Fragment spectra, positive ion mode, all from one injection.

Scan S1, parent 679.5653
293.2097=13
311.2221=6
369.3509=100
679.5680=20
Peaks explained: 369.3509 C27H45+, 293.2097 C18H29O3+. Ion formula C45H75O4+; adduct and structure open. Observed at 8.9 min.

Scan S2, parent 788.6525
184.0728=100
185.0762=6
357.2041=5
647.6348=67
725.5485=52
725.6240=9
Fragments: 647.6348 C43H83O3+, 184.0728 C5H15NO4P+. Ion formula C45H91NO7P+; adduct and structure open. Class: Glycerophospholipids. Observed at 8.9 min.

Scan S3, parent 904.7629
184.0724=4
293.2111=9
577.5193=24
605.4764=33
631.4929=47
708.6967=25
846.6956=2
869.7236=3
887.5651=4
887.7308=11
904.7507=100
Assigned ions: 887.7308 C55H99O8+, 708.6967 C49H90NO+, 631.4929 C39H67O6+, 605.4764 C37H65O6+, 577.5193 C37H69O4+, 293.2111 C18H29O3+. Ion formula C55H102NO8+; adduct and structure open. Observed at 9.0 min.

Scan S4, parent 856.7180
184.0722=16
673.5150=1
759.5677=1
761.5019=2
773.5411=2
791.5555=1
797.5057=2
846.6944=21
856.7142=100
Peaks explained: 673.5150 C38H74O7P+, 184.0722 C5H15NO4P+. [M+H]+ of PC O-42:2, C50H98NO7P (rule-based lipid annotation). Observed at 9.1 min.

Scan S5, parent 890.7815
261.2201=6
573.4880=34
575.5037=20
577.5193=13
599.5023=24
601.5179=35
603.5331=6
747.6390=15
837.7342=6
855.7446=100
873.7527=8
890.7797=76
Fragments: 873.7527 C55H101O7+, 855.7446 C55H99O6+, 601.5179 C39H69O4+, 577.5193 C37H69O4+, 575.5037 C37H67O4+, 573.4880 C37H65O4+. Likely formula C55H100O7 ([M+NH4]+, ion C55H104NO7+). Observed at 9.3 min.

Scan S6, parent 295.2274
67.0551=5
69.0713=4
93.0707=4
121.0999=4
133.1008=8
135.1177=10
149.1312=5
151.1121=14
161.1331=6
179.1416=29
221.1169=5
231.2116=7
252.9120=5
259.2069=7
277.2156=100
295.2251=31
Fragments: 277.2156 C18H29O2+, 179.1416 C12H19O+, 151.1121 C10H15O+, 135.1177 C10H15+. Ion formula C18H31O3+; adduct and structure open. Observed at 9.5 min.

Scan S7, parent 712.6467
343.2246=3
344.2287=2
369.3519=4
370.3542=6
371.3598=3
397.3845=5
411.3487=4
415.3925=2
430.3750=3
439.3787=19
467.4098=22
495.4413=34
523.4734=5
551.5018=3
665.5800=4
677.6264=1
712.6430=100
Fragment formulas: 495.4413 C31H59O4+, 467.4098 C29H55O4+. Lipid: TG 40:0 (C43H82O6, [M+NH4]+). Observed at 9.5 min.

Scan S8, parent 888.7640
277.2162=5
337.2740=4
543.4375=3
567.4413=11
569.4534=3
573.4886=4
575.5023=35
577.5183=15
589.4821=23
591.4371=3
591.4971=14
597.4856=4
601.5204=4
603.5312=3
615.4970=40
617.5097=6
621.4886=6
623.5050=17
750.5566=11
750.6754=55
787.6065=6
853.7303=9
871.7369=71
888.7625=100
Fragment formulas: 871.7369 C55H99O7+, 615.4970 C39H67O5+. Likely formula C55H98O7 ([M+NH4]+, ion C55H102NO7+). Observed at 9.5 min.

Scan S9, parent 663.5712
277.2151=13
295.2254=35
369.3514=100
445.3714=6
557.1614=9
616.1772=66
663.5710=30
Fragments: 369.3514 C27H45+, 295.2254 C18H31O3+, 277.2151 C18H29O2+. Likely formula C45H74O3 ([M+H]+, ion C45H75O3+). Class: Steroids and steroid derivatives. Observed at 9.6 min.

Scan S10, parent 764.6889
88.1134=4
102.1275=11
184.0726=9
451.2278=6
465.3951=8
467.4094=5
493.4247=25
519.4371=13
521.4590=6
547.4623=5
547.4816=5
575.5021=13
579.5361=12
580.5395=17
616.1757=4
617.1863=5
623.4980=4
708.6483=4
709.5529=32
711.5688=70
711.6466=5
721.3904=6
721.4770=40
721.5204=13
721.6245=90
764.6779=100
No annotation. Observed at 9.6 min.

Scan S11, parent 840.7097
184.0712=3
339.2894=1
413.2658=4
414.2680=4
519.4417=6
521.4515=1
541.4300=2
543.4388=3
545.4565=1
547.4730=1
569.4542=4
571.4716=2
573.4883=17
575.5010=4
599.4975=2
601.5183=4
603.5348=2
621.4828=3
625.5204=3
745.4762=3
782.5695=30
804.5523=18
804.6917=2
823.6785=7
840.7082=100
Assigned ions: 823.6785 C53H91O6+, 573.4883 C37H65O4+. [M+NH4]+ of TG 50:6, C53H90O6 (rule-based lipid annotation). Observed at 9.7 min.

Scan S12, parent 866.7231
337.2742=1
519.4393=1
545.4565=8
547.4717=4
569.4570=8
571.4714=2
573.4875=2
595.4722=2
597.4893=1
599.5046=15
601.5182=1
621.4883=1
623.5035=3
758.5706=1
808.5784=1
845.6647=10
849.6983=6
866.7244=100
Assigned ions: 849.6983 C55H93O6+, 599.5046 C39H67O4+, 569.4570 C37H61O4+, 545.4565 C35H61O4+. Level 3: TG 52:7 | C55H92O6 | [M+NH4]+. Sum composition; the individual chains are not resolved. Observed at 9.7 min.

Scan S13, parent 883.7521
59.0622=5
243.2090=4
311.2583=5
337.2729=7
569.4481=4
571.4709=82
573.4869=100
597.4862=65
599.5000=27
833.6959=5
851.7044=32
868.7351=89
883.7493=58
Ion formula C55H99N2O6+; adduct and structure open. This ion alone may not settle the call. Observed at 9.9 min.

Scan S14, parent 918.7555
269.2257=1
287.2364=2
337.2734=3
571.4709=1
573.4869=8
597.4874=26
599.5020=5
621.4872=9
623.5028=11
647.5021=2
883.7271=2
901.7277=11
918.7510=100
Assigned ions: 623.5028 C41H67O4+, 597.4874 C39H65O4+. Level 3: TG 56:9 | C59H96O6 | [M+NH4]+. Observed at 9.9 min.

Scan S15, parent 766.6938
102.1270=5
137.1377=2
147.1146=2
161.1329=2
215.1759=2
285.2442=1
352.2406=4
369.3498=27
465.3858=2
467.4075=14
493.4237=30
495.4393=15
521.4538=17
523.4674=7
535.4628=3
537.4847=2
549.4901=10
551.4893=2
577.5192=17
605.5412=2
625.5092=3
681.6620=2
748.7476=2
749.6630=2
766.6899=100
Ion formula C47H92NO6+; adduct and structure open. Observed at 9.9 min.

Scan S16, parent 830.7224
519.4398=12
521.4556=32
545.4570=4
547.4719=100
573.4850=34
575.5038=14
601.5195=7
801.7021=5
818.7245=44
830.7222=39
Fragments: 601.5195 C39H69O4+, 575.5038 C37H67O4+, 573.4850 C37H65O4+, 547.4719 C35H63O4+, 521.4556 C33H61O4+, 519.4398 C33H59O4+. Ion formula C52H96NO6+; adduct and structure open. Class: Glycerolipids. Observed at 9.9 min.

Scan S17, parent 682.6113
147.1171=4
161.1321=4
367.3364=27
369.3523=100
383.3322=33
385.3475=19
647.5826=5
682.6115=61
Peaks explained: 385.3475 C27H45O+, 383.3322 C27H43O+, 369.3523 C27H45+, 367.3364 C27H43+. [M+NH4]+ of CE 18:2;O, C45H76O3. Observed at 9.9 min.

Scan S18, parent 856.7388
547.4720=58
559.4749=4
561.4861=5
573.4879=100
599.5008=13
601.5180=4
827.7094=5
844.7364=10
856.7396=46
Fragments: 827.7094 C53H95O6+, 601.5180 C39H69O4+, 599.5008 C39H67O4+, 573.4879 C37H65O4+, 561.4861 C36H65O4+, 547.4720 C35H63O4+. Likely formula C54H94O6 ([M+NH4]+, ion C54H98NO6+). Observed at 10.0 min.

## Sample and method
Source: Mus musculus
Material: plasma
Treatment: maternal Mediterranean high-fat diet, no BPA
Time: 10 months
Data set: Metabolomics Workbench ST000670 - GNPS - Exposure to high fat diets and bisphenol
